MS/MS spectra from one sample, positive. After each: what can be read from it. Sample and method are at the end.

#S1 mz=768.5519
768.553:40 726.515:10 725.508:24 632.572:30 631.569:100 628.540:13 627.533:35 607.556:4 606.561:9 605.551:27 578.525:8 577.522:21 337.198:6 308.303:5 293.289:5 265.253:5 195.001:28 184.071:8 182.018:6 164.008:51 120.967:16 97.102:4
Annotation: Composition C41H80NNaO8P+; not identified further. Class: Glycerophospholipids. Retention 8.3 min.
Peak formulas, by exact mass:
- 97.102 = C7H13+
- 164.008 = C2H8NNaO4P+
- 182.018 = C2H10NNaO5P+
- 265.253 = C18H33O+
- 337.198 = C17H30NaO5+
- 606.561 = C35H77NO4P+ (C6H3NaO4 lost)
- 627.533 = C39H72NaO4+ (C2H8NO4P lost)
- 725.508 = C39H75NaO8P+ (C2H5N lost)
- 768.553 = precursor

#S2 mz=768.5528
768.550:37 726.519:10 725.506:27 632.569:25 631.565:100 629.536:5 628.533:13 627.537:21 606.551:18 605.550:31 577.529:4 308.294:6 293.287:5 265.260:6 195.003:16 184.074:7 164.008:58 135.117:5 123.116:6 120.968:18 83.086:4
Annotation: Composition C41H80NNaO8P+; not identified further. Class: Glycerophospholipids. Retention 8.8 min.
Peak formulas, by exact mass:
- 83.086 = C6H11+
- 120.968 = C2H2O4P+
- 135.117 = C10H15+
- 164.008 = C2H8NNaO4P+
- 195.003 = C3H9NaO6P+
- 725.506 = C39H75NaO8P+ (C2H5N lost)
- 768.550 = precursor

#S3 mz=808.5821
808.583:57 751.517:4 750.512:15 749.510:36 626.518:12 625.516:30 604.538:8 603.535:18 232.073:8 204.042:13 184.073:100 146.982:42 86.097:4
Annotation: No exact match. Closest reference: PC 36:1 ([M+Na]+ 810.5983), shifted by -2.0157 (-H2). (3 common, 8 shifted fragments) That gives C44H84NO8P ([M+Na]+). The link is tentative. Retention 9.4 min.
Peak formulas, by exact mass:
- 146.982 = C2H5NaO4P+
- 749.510 = C41H75NaO8P+ (C3H9N lost)
- 808.583 = precursor

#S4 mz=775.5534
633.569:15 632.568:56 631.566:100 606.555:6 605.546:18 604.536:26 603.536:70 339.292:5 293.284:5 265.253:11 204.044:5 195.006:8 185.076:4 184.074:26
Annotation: Ion formula probably C42H80O10P+. Retention 9.5 min.
Peak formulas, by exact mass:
- 195.006 = C5H8O6P+
- 265.253 = C18H33O+
- 293.284 = C20H37O+
- 603.536 = C39H71O4+ (C3H9O6P lost)
- 631.566 = C41H75O4+ (CH5O6P lost)

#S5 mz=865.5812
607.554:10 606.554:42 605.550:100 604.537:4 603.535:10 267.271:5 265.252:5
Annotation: Ion C45H86O13P+, likely [M+H]+ of C45H85O13P; structure open. Class: Glycerophospholipids. Retention 9.8 min.
Peak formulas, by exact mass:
- 265.252 = C18H33O+
- 603.535 = C39H71O4+
- 605.550 = C39H73O4+

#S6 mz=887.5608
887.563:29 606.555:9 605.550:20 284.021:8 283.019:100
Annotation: Ion C45H85NaO13P+, likely [M+Na]+ of C45H85O13P; structure open. Class: Glycerophospholipids. Retention 9.9 min.
Peak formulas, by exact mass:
- 283.019 = C6H13NaO9P+
- 887.563 = precursor

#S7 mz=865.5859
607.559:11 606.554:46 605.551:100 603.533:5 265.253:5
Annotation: Ion C45H86O13P+, likely [M+H]+ of C45H85O13P; structure open. Class: Glycerophospholipids. Retention 10.3 min.
Peak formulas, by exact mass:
- 265.253 = C18H33O+
- 603.533 = C39H71O4+
- 605.551 = C39H73O4+

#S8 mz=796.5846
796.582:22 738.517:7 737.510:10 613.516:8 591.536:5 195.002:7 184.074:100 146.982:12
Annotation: Ion formula probably C45H83NO8P+. Retention 10.3 min.
Peak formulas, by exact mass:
- 591.536 = C38H71O4+
- 613.516 = C40H69O4+ (C5H14NO4P lost)
- 737.510 = C42H74O8P+ (C3H9N lost)
- 796.582 = precursor

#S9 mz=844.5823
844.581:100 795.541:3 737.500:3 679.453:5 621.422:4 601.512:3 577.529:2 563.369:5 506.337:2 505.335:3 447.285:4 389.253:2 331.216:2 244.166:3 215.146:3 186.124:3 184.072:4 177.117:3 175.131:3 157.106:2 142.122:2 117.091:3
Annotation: The ion is best explained as C49H83NO8P+. Retention 10.5 min.
Peak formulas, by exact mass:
- 117.091 = C6H13O2+
- 142.122 = C8H16NO+
- 331.216 = C20H29NO3+•
- 447.285 = C23H44O6P+
- 506.337 = C29H49NO4P+
- 563.369 = C29H56O8P+
- 577.529 = C34H74O4P+
- 844.581 = precursor

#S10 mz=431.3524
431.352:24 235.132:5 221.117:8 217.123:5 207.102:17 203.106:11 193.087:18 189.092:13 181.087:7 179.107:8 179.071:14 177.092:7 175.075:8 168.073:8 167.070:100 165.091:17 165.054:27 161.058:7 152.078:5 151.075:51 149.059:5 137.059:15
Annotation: Ion formula probably C28H47O3+. Retention 10.6 min.
Peak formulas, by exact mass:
- 137.059 = C8H9O2+
- 149.059 = C9H9O2+
- 151.075 = C9H11O2+
- 165.054 = C9H9O3+
- 165.091 = C10H13O2+
- 167.070 = C9H11O3+
- 175.075 = C11H11O2+
- 177.092 = C11H13O2+
- 179.071 = C10H11O3+
- 179.107 = C11H15O2+
- 181.087 = C10H13O3+
- 203.106 = C13H15O2+
- 207.102 = C12H15O3+
- 217.123 = C14H17O2+
- 221.117 = C13H17O3+
- 235.132 = C14H19O3+ (C14H28 lost)
- 431.352 = precursor

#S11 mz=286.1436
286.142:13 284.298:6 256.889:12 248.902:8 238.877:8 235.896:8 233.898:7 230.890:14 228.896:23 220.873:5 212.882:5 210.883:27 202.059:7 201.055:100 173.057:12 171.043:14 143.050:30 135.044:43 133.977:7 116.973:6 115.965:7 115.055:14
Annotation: Composition C17H20NO3+; not identified further. Class: Benzodioxoles. Retention 10.7 min.
Peak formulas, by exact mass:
- 115.055 = C9H7+ (C8H13NO3 lost)
- 135.044 = C8H7O2+ (C9H13NO lost)
- 171.043 = C11H7O2+ (C6H13NO lost)
- 201.055 = C12H9O3+ (C5H11N lost)
- 286.142 = precursor

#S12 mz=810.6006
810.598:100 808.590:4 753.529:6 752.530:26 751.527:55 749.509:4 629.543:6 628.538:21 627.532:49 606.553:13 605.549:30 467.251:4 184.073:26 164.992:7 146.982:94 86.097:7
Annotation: Composition C44H86NNaO8P+; not identified further. Class: Glycerophospholipids. Retention 11.4 min.
Peak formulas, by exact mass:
- 146.982 = C2H5NaO4P+
- 164.992 = C2H7NaO5P+
- 467.251 = C23H41NaO6P+
- 751.527 = C41H77NaO8P+ (C3H9N lost)
- 810.598 = precursor

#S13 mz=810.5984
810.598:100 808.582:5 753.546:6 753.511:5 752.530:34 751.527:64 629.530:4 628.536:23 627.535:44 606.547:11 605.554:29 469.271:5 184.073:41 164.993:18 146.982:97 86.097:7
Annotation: Tentative: PC 36:1 (C44H86NO8P, [M+Na]+). Sum composition; the individual chains are not resolved. Class: phosphatidylcholine. Retention 12.0 min.
Peak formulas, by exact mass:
- 146.982 = C2H5NaO4P+
- 605.554 = C42H71NO+•
- 751.527 = C41H77NaO8P+ (C3H9N lost)
- 810.598 = precursor

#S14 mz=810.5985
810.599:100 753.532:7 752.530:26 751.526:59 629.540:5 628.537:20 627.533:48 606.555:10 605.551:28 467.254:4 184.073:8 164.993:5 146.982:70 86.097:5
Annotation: Composition C44H86NNaO8P+; not identified further. Class: Glycerophospholipids. Retention 13.1 min.
Peak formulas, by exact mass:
- 86.097 = C5H12N+
- 146.982 = C2H5NaO4P+
- 164.993 = C2H7NaO5P+
- 467.254 = C23H41NaO6P+
- 605.551 = C39H73O4+
- 751.526 = C41H77NaO8P+ (C3H9N lost)
- 810.599 = precursor

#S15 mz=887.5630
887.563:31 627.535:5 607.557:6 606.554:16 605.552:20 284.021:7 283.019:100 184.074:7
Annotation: Ion C45H85NaO13P+, likely [M+Na]+ of C45H85O13P; structure open. Class: Glycerophospholipids. Retention 13.2 min.
Peak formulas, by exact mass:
- 283.019 = C6H13NaO9P+
- 605.552 = C39H73O4+
- 887.563 = precursor

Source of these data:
MS platform: maXis
Study design: Global FoodOmics survey of fruit and vegetable metabolomes from many different foods, extracted with ethanol and profiled by untargeted LC-MS/MS. Each food item is a separate sample, with blanks and a standard mix as controls.
Sample metadata: method: C18 RP-UHPLC positive maXis; run type: blank
Project: GFOP - Food - Plate16 fruit/veg
